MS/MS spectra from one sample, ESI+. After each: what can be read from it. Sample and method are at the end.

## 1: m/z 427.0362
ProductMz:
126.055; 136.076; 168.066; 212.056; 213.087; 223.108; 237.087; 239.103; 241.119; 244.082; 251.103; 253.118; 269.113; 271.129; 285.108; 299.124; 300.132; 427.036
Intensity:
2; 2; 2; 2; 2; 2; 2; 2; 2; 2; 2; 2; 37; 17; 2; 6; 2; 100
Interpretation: No annotation. RT = 416 s

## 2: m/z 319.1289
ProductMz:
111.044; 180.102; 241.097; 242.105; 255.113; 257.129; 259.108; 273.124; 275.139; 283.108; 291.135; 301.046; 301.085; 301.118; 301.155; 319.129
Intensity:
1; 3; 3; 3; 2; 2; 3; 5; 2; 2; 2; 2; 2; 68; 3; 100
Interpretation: The ion is C16H19N2O5+. RT = 422 s.
Peak assignments: 180.102: C10H14NO2+; 241.097: C14H13N2O2+ loss of C2H6O3; 273.124: C15H17N2O3+ loss of CH2O2; 301.118: C16H17N2O4+ loss of H2O; 319.129: C16H19N2O5+ precursor

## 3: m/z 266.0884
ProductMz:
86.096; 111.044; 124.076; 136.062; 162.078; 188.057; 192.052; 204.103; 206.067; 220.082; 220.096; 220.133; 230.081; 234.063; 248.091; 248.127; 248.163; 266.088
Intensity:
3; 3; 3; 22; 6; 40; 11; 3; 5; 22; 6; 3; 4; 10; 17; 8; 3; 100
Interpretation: Likely formula C10H11N5O4 ([M+H]+, ion C10H12N5O4+). RT = 426 s.
Peak assignments: 111.044: C6H7O2+; 124.076: C7H10NO+; 136.062: C5H6N5+; 162.078: C7H8N5+; 188.057: C8H6N5O+ loss of C2H6O3; 192.052: C7H6N5O2+ loss of C3H6O2; 206.067: C8H8N5O2+ loss of C2H4O2; 220.082: C9H10N5O2+ loss of CH2O2; 234.063: C9H8N5O3+ loss of CH4O; 266.088: C10H12N5O4+ precursor
Possible structures for C10H11N5O4 [M+H]+ (probability): COC(=O)CC(Nc1ncnc2nc[nH]c12)C(=O)O (in silico): 0.10; 2-(7H-purin-6-ylamino)pentanedioic acid, O=C(O)CCC(Nc1ncnc2nc[nH]c12)C(=O)O: 0.04; none of these: 0.86

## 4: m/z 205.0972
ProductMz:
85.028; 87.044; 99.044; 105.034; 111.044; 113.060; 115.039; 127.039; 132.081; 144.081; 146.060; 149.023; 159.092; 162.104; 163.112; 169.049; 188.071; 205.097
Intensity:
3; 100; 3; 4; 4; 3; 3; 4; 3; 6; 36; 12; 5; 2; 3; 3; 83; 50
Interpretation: The ion is C11H13N2O2+. Likely class: Indoles and derivatives. Possibly formed in the source. RT = 426 s.
Peak assignments: 87.044: C4H7O2+; 105.034: C7H5O+; 144.081: C10H10N+ loss of CH3NO2; 146.060: C9H8NO+ loss of C2H5NO; 159.092: C10H11N2+ loss of CH2O2; 188.071: C11H10NO2+ loss of NH3; 205.097: C11H13N2O2+ precursor

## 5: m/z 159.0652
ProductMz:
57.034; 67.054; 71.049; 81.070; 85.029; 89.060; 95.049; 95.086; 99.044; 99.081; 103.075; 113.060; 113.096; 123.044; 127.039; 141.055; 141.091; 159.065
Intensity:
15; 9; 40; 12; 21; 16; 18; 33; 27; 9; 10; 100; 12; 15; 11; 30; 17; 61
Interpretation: Likely formula C7H10O4 ([M+H]+, ion C7H11O4+). RT = 431 s.
Peak assignments: 57.034: C3H5O+; 67.054: C5H7+ loss of C2H4O4; 71.049: C4H7O+ loss of C3H4O3; 81.070: C6H9+ loss of CH2O4; 85.029: C4H5O2+ loss of C3H6O2; 89.060: C4H9O2+ loss of C3H2O2; 95.049: C6H7O+ loss of CH2O2 + H2O; 99.044: C5H7O2+ loss of C2H4O2; 103.075: C5H11O2+ loss of C2O2; 113.060: C6H9O2+ loss of CH2O2; 123.044: C7H7O2+ loss of 2 H2O; 127.039: C6H7O3+ loss of CH4O; 141.055: C7H9O3+ loss of H2O; 159.065: C7H11O4+ precursor

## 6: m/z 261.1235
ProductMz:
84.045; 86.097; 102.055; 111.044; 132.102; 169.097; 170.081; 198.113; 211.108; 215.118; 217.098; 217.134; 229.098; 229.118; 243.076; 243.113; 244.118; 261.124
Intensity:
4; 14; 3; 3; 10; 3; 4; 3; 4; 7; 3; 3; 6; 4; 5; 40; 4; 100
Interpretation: The ion is C14H17N2O3+. RT = 431 s.
Peak assignments: 84.045: C4H6NO+; 86.097: C5H12N+; 102.055: C4H8NO2+; 111.044: C6H7O2+; 169.097: C8H13N2O2+ loss of C6H4O; 170.081: C8H12NO3+ loss of C6H5N; 211.108: C10H15N2O3+ loss of C4H2; 215.118: C13H15N2O+ loss of CH2O2; 217.098: C12H13N2O2+ loss of C2H4O; 217.134: C13H17N2O+ loss of CO2; 229.098: C13H13N2O2+ loss of CH4O; 243.113: C14H15N2O2+ loss of H2O; 261.124: C14H17N2O3+ precursor

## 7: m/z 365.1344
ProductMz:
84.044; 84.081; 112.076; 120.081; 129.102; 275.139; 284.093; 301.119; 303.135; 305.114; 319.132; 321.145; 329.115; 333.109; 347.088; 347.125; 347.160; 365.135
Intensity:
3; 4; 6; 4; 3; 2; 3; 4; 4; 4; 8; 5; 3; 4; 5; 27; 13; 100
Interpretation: The ion is C17H21N2O7+. RT = 431 s.
Peak assignments: 84.044: C4H6NO+; 84.081: C5H10N+; 112.076: C6H10NO+; 120.081: C8H10N+; 129.102: C6H13N2O+; 275.139: C15H19N2O3+ loss of C2H2O4; 284.093: C16H14NO4+ loss of CH7NO3; 301.119: C16H17N2O4+ loss of CH2O2 + H2O; 303.135: C16H19N2O4+ loss of CH2O3; 305.114: C15H17N2O5+ loss of C2H4O2; 321.145: C16H21N2O5+ loss of CO2; 333.109: C16H17N2O6+ loss of CH4O; 347.125: C17H19N2O6+ loss of H2O; 365.135: C17H21N2O7+ precursor

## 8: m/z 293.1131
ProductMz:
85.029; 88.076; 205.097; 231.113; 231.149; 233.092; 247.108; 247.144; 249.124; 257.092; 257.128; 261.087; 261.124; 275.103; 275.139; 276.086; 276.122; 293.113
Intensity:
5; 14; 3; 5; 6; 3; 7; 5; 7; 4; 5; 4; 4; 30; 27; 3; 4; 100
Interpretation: The ion is C14H17N2O5+. RT = 433 s.
Peak assignments: 85.029: C4H5O2+; 88.076: C4H10NO+; 205.097: C11H13N2O2+ loss of C3H4O3; 231.113: C13H15N2O2+ loss of CH2O3; 233.092: C12H13N2O3+ loss of C2H4O2; 247.108: C13H15N2O3+ loss of CH2O2; 249.124: C13H17N2O3+ loss of CO2; 257.092: C14H13N2O3+ loss of 2 H2O; 261.087: C13H13N2O4+ loss of CH4O; 275.103: C14H15N2O4+ loss of H2O; 276.086: C14H14NO5+ loss of NH3; 293.113: C14H17N2O5+ precursor

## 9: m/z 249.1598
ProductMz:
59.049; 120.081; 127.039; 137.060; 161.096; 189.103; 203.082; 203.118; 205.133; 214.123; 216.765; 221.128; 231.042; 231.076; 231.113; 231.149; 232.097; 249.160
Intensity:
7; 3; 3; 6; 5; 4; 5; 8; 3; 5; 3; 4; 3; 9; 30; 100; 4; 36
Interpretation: The ion is C14H21N2O2+. RT = 435 s.
Peak assignments: 59.049: C3H7O+; 137.060: C8H9O2+; 161.096: C11H13O+ loss of C3H8N2O; 203.118: C12H15N2O+ loss of C2H6O; 214.123: C14H16NO+ loss of H2O + NH3; 231.149: C14H19N2O+ loss of H2O; 249.160: C14H21N2O2+ precursor

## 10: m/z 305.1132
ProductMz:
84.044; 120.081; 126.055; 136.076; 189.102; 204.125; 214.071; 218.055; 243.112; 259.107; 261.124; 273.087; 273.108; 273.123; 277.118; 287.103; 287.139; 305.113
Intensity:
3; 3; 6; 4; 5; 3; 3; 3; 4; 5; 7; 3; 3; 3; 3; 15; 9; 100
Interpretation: The ion is C15H17N2O5+. RT = 437 s.
Peak assignments: 84.044: C4H6NO+; 120.081: C8H10N+; 126.055: C6H8NO2+; 136.076: C8H10NO+; 189.102: C11H13N2O+; 204.125: C12H16N2O+•; 214.071: C9H12NO5+ loss of C6H5N; 243.112: C14H15N2O2+ loss of CH2O3; 259.107: C14H15N2O3+ loss of CH2O2; 261.124: C14H17N2O3+ loss of CO2; 273.087: C14H13N2O4+ loss of CH4O; 277.118: C14H17N2O4+ loss of CO; 287.103: C15H15N2O4+ loss of H2O; 305.113: C15H17N2O5+ precursor

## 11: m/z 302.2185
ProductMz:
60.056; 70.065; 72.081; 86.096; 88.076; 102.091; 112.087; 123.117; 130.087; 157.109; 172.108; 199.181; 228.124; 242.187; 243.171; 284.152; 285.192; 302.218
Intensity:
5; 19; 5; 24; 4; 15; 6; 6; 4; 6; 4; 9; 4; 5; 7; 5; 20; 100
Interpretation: Likely formula C13H27N5O3 ([M+H]+, ion C13H28N5O3+). Likely class: Carboxylic acids and derivatives. RT = 443 s.
Peak assignments: 70.065: C4H8N+; 72.081: C4H10N+; 86.096: C5H12N+; 88.076: C4H10NO+; 102.091: C5H12NO+; 112.087: C5H10N3+; 123.117: C9H15+; 130.087: C6H12NO2+; 157.109: C6H13N4O+; 172.108: C7H14N3O2+; 199.181: C11H23N2O+; 242.187: C12H24N3O2+ loss of CH4N2O; 243.171: C12H23N2O3+ loss of CH5N3; 285.192: C13H25N4O3+ loss of NH3; 302.218: C13H28N5O3+ precursor

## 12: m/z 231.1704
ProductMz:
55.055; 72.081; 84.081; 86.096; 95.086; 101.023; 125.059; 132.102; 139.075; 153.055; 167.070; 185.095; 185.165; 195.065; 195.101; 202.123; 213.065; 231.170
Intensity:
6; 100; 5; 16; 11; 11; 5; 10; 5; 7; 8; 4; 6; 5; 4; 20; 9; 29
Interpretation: Likely formula C11H22N2O3 ([M+H]+, ion C11H23N2O3+). Likely class: Carboxylic acids and derivatives. RT = 444 s.
Peak assignments: 55.055: C4H7+; 72.081: C4H10N+; 84.081: C5H10N+; 86.096: C5H12N+; 95.086: C7H11+; 101.023: C4H5O3+; 125.059: C7H9O2+; 132.102: C6H14NO2+ loss of C5H9NO; 139.075: C8H11O2+ loss of C3H12N2O; 185.165: C10H21N2O+ loss of CH2O2; 231.170: C11H23N2O3+ precursor
Possible structures for C11H22N2O3 [M+H]+ (probability): Valylleucine, CC(C)CC(NC(=O)C(N)C(C)C)C(=O)O: 0.31; ValylIsoleucine, CCC(C)C(NC(=O)C(N)C(C)C)C(=O)O: 0.03; none of these: 0.66

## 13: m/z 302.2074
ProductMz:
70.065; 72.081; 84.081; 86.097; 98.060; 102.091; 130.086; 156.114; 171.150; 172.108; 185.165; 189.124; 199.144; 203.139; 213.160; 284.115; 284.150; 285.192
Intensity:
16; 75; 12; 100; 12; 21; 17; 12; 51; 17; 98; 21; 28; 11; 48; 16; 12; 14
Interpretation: Likely formula C14H27N3O4 ([M+H]+, ion C14H28N3O4+). RT = 449 s.
Peak assignments: 70.065: C4H8N+; 72.081: C4H10N+; 84.081: C5H10N+; 86.097: C5H12N+; 98.060: C5H8NO+; 102.091: C5H12NO+; 130.086: C6H12NO2+; 156.114: C7H14N3O+; 171.150: C9H19N2O+; 172.108: C7H14N3O2+; 185.165: C10H21N2O+; 189.124: C8H17N2O3+; 199.144: C10H19N2O2+; 203.139: C9H19N2O3+ loss of C5H9NO; 213.160: C11H21N2O2+ loss of C3H7NO2
Possible structures for C14H27N3O4 [M+H]+ (probability): Leu-Val-Ala, CC(C)CC(N)C(=O)NC(C(=O)NC(C)C(=O)O)C(C)C: 0.08; Ile-Val-Ala, CCC(C)C(N)C(=O)NC(C(=O)NC(C)C(=O)O)C(C)C: 0.03; Val-Leu-Ala, CC(C)CC(NC(=O)C(N)C(C)C)C(=O)NC(C)C(=O)O: 0.03; none of these: 0.86

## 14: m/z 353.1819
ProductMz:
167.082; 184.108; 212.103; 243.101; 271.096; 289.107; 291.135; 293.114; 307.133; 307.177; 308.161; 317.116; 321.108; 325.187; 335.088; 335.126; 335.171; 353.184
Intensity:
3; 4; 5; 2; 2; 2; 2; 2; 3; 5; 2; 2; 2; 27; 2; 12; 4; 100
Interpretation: The ion is C16H25N4O5+. RT = 450 s.
Peak assignments: 167.082: C8H11N2O2+; 184.108: C8H14N3O2+; 212.103: C9H14N3O3+; 293.114: C14H17N2O5+ loss of C2H8N2; 307.177: C15H23N4O3+ loss of CH2O2; 308.161: C15H22N3O4+ loss of CH3NO; 325.187: C15H25N4O4+ loss of CO; 335.171: C16H23N4O4+ loss of H2O; 353.184: C16H25N4O5+ precursor

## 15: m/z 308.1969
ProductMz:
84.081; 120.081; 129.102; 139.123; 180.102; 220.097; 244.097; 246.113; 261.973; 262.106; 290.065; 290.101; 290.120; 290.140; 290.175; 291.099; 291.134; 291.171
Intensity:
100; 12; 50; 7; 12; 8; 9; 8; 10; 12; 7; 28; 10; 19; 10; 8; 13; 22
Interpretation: Likely formula C16H25N3O3 ([M+H]+, ion C16H26N3O3+). Likely class: Carboxylic acids and derivatives. RT = 452 s.
Peak assignments: 84.081: C5H10N+; 120.081: C8H10N+; 129.102: C6H13N2O+; 139.123: C8H15N2+; 180.102: C10H14NO2+; 220.097: C12H14NO3+ loss of C4H12N2; 291.171: C16H23N2O3+ loss of NH3
Possible structures for C16H25N3O3 [M+H]+ (probability): COC(=O)C(Cc1ccccc1)NC(=O)C(N)CCCCN: 0.44; 2-[[(2R)-2,6-diaminohexanoyl]amino]-4-phenylbutanoic acid, NCCCCC(N)C(=O)NC(CCc1ccccc1)C(=O)O: 0.03; none of these: 0.53

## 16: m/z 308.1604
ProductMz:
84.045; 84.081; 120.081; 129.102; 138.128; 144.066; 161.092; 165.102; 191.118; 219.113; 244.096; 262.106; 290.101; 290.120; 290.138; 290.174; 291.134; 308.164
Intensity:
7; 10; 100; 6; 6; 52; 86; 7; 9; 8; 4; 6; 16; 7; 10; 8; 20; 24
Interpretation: Level 3: related to the [M+H]+ ion of Phe-Gln, NC(=O)CCC(NC(=O)C(N)Cc1ccccc1)C(=O)O, with +CH2 (+14.0157 Da). Ion C15H22N3O4+, neutral C15H21N3O4. The link is tentative. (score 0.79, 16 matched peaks). RT = 455 s.
Peak assignments: 84.045: C4H6NO+; 84.081: C5H10N+; 120.081: C8H10N+; 129.102: C6H13N2O+; 144.066: C6H10NO3+; 161.092: C6H13N2O3+; 165.102: C9H13N2O+; 191.118: C11H15N2O+; 219.113: C12H15N2O2+ loss of C3H7NO2; 291.134: C15H19N2O4+ loss of NH3; 308.164: C15H22N3O4+ precursor

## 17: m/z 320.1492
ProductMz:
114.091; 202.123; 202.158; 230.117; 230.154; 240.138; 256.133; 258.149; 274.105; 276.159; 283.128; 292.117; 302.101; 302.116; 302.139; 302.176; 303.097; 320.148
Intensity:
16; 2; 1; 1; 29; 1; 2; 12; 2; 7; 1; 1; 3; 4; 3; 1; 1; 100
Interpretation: The ion is C17H22NO5+. RT = 461 s.
Peak assignments: 114.091: C6H12NO+; 202.123: C13H16NO+; 202.158: C14H20N+; 230.117: C14H16NO2+ loss of C3H6O3; 230.154: C15H20NO+ loss of C2H2O4; 240.138: C16H18NO+ loss of CH4O4; 256.133: C16H18NO2+ loss of CH2O2 + H2O; 258.149: C16H20NO2+ loss of CH2O3; 276.159: C16H22NO3+ loss of CO2; 292.117: C15H18NO5+ loss of C2H4; 302.139: C17H20NO4+ loss of H2O; 320.148: C17H22NO5+ precursor

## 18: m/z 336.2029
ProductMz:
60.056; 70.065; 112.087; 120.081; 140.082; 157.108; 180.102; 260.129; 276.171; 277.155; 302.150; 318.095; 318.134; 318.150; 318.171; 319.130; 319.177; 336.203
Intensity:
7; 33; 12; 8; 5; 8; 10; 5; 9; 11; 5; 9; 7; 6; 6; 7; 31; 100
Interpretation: Likely formula C16H25N5O3 ([M+H]+, ion C16H26N5O3+). RT = 463 s.
Peak assignments: 70.065: C4H8N+; 112.087: C5H10N3+; 120.081: C8H10N+; 140.082: C6H10N3O+; 157.108: C6H13N4O+; 180.102: C10H14NO2+; 276.171: C15H22N3O2+ loss of CH4N2O; 277.155: C15H21N2O3+ loss of CH5N3; 319.177: C16H23N4O3+ loss of NH3; 336.203: C16H26N5O3+ precursor

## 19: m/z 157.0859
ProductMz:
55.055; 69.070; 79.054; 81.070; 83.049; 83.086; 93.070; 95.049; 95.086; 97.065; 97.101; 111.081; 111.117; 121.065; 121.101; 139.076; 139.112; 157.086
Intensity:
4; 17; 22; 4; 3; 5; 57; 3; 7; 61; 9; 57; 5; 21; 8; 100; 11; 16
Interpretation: Level 3: related to the [M+H]+ ion of Terrein, CC=CC1=CC(=O)C(O)C1O, with +H2 (+2.0157 Da). So [M+H]+ of C8H12O3. Treat the relationship as a lead only. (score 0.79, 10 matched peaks). RT = 466 s.
Peak assignments: 79.054: C6H7+ loss of C2H6O3; 81.070: C6H9+ loss of C2H4O3; 83.086: C6H11+ loss of C2H2O3; 93.070: C7H9+ loss of CH2O2 + H2O; 95.049: C6H7O+ loss of C2H6O2; 95.086: C7H11+ loss of CH2O3; 97.065: C6H9O+ loss of C2H4O2; 111.081: C7H11O+ loss of CH2O2; 121.065: C8H9O+ loss of 2 H2O; 139.076: C8H11O2+ loss of H2O; 157.086: C8H13O3+ precursor

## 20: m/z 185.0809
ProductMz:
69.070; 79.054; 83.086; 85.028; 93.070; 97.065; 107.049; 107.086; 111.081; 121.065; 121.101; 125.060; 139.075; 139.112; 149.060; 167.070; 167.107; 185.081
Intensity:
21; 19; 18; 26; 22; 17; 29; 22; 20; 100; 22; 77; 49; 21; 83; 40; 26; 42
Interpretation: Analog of Hydroxyphenyllactic acid (O=C(O)C(O)Cc1ccc(O)cc1); mass difference +2.0157, +H2. Likely C9H12O4, observed as [M+H]+. Probably two more hydrogens (a reduced form); the site is not known. The link is tentative. RT = 466 s.
Peak assignments: 69.070: C5H9+; 79.054: C6H7+; 83.086: C6H11+; 85.028: C4H5O2+; 93.070: C7H9+ loss of C2H4O4; 97.065: C6H9O+ loss of C3H4O3; 107.049: C7H7O+ loss of C2H6O3; 111.081: C7H11O+ loss of C2H2O3; 121.065: C8H9O+ loss of CH2O2 + H2O; 125.060: C7H9O2+ loss of C2H4O2; 139.075: C8H11O2+ loss of CH2O2; 149.060: C9H9O2+ loss of 2 H2O; 167.070: C9H11O3+ loss of H2O; 185.081: C9H13O4+ precursor

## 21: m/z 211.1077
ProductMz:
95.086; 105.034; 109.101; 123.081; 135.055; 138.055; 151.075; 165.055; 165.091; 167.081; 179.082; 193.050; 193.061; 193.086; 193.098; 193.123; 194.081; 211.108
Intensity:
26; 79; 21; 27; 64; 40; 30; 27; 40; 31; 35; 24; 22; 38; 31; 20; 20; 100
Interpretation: Likely formula C10H14N2O3 ([M+H]+, ion C10H15N2O3+). RT = 466 s.
Peak assignments: 95.086: C7H11+; 105.034: C7H5O+; 109.101: C8H13+; 123.081: C8H11O+ loss of C2H4N2O2; 135.055: C7H7N2O+ loss of C3H8O2; 138.055: C7H8NO2+ loss of C3H7NO; 151.075: C9H11O2+ loss of CH4N2O; 165.055: C9H9O3+ loss of CH6N2; 167.081: C8H11N2O2+ loss of C2H4O; 179.082: C9H11N2O2+ loss of CH4O; 193.098: C10H13N2O2+ loss of H2O; 194.081: C10H12NO3+ loss of NH3; 211.108: C10H15N2O3+ precursor

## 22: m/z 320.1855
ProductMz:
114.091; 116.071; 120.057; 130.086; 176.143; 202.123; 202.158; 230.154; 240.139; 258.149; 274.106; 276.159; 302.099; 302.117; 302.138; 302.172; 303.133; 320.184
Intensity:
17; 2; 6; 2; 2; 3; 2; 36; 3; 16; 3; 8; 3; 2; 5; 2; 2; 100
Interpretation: The ion is C18H26NO4+. RT = 468 s.
Peak assignments: 114.091: C6H12NO+; 116.071: C5H10NO2+; 120.057: C8H8O+•; 130.086: C6H12NO2+; 176.143: C12H18N+; 202.123: C13H16NO+; 202.158: C14H20N+; 230.154: C15H20NO+ loss of C3H6O3; 240.139: C16H18NO+ loss of C2H8O3; 258.149: C16H20NO2+ loss of C2H6O2; 276.159: C16H22NO3+ loss of C2H4O; 320.184: C18H26NO4+ precursor

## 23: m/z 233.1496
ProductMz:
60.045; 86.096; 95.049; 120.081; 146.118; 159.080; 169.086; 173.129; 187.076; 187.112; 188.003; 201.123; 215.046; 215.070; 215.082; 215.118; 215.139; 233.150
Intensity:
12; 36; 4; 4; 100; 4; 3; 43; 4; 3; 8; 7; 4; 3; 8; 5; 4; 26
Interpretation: Likely formula C10H20N2O4 ([M+H]+, ion C10H21N2O4+). RT = 472 s.
Peak assignments: 60.045: C2H6NO+; 86.096: C5H12N+; 120.081: C8H10N+; 146.118: C7H16NO2+ loss of C3H5NO2; 173.129: C8H17N2O2+ loss of C2H4O2; 201.123: C9H17N2O3+ loss of CH4O; 215.139: C10H19N2O3+ loss of H2O; 233.150: C10H21N2O4+ precursor
Possible structures for C10H20N2O4 [M+H]+ (probability): CCC(C)C(NC(=O)C(N)CO)C(=O)OC (in silico): 0.12; none of these: 0.88

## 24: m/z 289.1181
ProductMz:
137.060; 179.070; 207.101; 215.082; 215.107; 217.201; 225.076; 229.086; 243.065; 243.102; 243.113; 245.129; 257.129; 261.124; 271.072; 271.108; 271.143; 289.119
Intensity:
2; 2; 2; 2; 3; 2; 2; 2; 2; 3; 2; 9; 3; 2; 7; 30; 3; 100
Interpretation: The ion is C15H17N2O4+. Possibly formed in the source. RT = 481 s.
Peak assignments: 137.060: C8H9O2+; 179.070: C10H11O3+; 207.101: C12H15O3+ loss of C3H2N2O; 215.082: C12H11N2O2+ loss of C3H6O2; 215.107: C14H15O2+ loss of CH2N2O2; 229.086: C14H13O3+ loss of CH4N2O; 243.065: C14H11O4+ loss of CH6N2; 243.113: C14H15N2O2+ loss of CH2O2; 245.129: C14H17N2O2+ loss of CO2; 261.124: C14H17N2O3+ loss of CO; 271.108: C15H15N2O3+ loss of H2O; 289.119: C15H17N2O4+ precursor

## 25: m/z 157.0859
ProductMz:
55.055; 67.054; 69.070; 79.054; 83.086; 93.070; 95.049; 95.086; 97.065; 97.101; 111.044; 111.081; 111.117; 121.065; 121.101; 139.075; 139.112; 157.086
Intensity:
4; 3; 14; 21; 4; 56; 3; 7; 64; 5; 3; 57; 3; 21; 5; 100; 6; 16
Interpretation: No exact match. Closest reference: Terrein, CC=CC1=CC(=O)C(O)C1O ([M+H]+ 155.0703), shifted by +2.0157 (+H2). Ion C8H13O3+, neutral C8H12O3. Suggests two more hydrogens (a reduced form). The link is tentative. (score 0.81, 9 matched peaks). RT = 487 s.
Peak assignments: 79.054: C6H7+ loss of C2H6O3; 83.086: C6H11+ loss of C2H2O3; 93.070: C7H9+ loss of CH2O2 + H2O; 95.049: C6H7O+ loss of C2H6O2; 95.086: C7H11+ loss of CH2O3; 97.065: C6H9O+ loss of C2H4O2; 111.044: C6H7O2+ loss of C2H6O; 111.081: C7H11O+ loss of CH2O2; 121.065: C8H9O+ loss of 2 H2O; 139.075: C8H11O2+ loss of H2O; 157.086: C8H13O3+ precursor

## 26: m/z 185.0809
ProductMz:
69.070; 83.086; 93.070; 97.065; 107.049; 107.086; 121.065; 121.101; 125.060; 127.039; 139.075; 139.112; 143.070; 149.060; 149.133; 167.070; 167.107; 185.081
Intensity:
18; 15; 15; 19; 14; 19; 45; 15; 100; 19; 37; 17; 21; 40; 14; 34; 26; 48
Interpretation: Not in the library, but it fragments like Hydroxyphenyllactic acid (O=C(O)C(O)Cc1ccc(O)cc1) offset by +2.0157 = +H2. Likely C9H12O4, observed as [M+H]+. The formula is firmer than the structure. RT = 488 s.
Peak assignments: 69.070: C5H9+; 83.086: C6H11+; 93.070: C7H9+ loss of C2H4O4; 97.065: C6H9O+ loss of C3H4O3; 107.049: C7H7O+ loss of C2H6O3; 121.065: C8H9O+ loss of CH2O2 + H2O; 125.060: C7H9O2+ loss of C2H4O2; 139.075: C8H11O2+ loss of CH2O2; 149.060: C9H9O2+ loss of 2 H2O; 167.070: C9H11O3+ loss of H2O; 185.081: C9H13O4+ precursor

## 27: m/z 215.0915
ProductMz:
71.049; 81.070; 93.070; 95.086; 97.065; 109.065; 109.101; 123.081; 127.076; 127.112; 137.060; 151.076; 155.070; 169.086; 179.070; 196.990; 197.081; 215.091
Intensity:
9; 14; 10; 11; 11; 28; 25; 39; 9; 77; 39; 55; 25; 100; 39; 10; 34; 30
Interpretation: The ion is C10H15O5+. RT = 489 s.
Peak assignments: 71.049: C4H7O+; 81.070: C6H9+; 93.070: C7H9+; 95.086: C7H11+; 97.065: C6H9O+; 109.065: C7H9O+; 109.101: C8H13+; 123.081: C8H11O+ loss of C2H4O4; 127.076: C7H11O2+ loss of C3H4O3; 127.112: C8H15O+ loss of C2O4; 137.060: C8H9O2+ loss of C2H6O3; 151.076: C9H11O2+ loss of CH2O2 + H2O; 155.070: C8H11O3+ loss of C2H4O2; 169.086: C9H13O3+ loss of CH2O2; 179.070: C10H11O3+ loss of 2 H2O; 197.081: C10H13O4+ loss of H2O; 215.091: C10H15O5+ precursor

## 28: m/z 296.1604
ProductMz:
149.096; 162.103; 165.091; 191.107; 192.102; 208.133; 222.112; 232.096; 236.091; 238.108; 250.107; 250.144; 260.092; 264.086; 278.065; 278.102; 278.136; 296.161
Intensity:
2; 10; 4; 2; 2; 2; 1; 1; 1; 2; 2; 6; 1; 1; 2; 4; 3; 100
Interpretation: The ion is C14H22N3O4+. Another ion of the same compound would help confirm this. RT = 492 s.
Peak assignments: 149.096: C10H13O+; 162.103: C9H12N3+; 165.091: C10H13O2+; 191.107: C12H15O2+; 192.102: C11H14NO2+; 208.133: C12H18NO2+ loss of C2H4N2O2; 222.112: C12H16NO3+ loss of C2H6N2O; 236.091: C12H14NO4+ loss of C2H8N2; 238.108: C12H16NO4+ loss of C2H6N2; 250.107: C13H16NO4+ loss of CH6N2; 296.161: C14H22N3O4+ precursor

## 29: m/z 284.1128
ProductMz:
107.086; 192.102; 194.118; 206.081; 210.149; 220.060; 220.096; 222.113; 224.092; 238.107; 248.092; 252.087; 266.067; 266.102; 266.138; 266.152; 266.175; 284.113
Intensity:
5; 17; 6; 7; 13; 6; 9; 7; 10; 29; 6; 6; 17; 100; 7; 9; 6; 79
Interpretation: Likely formula C13H17NO6 ([M+H]+, ion C13H18NO6+). RT = 493 s.
Peak assignments: 107.086: C8H11+; 192.102: C11H14NO2+ loss of C2H4O4; 194.118: C11H16NO2+ loss of C2H2O4; 206.081: C11H12NO3+ loss of C2H6O3; 220.060: C11H10NO4+ loss of C2H8O2; 222.113: C12H16NO3+ loss of CH2O3; 224.092: C11H14NO4+ loss of C2H4O2; 238.107: C12H16NO4+ loss of CH2O2; 248.092: C13H14NO4+ loss of 2 H2O; 252.087: C12H14NO5+ loss of CH4O; 266.102: C13H16NO5+ loss of H2O; 284.113: C13H18NO6+ precursor

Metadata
Source given for the study: environmental samples
Sample metadata: extract: PPL solid-phase extraction; material: algae extract 5% in marine DOM; method: laboratory 24
Data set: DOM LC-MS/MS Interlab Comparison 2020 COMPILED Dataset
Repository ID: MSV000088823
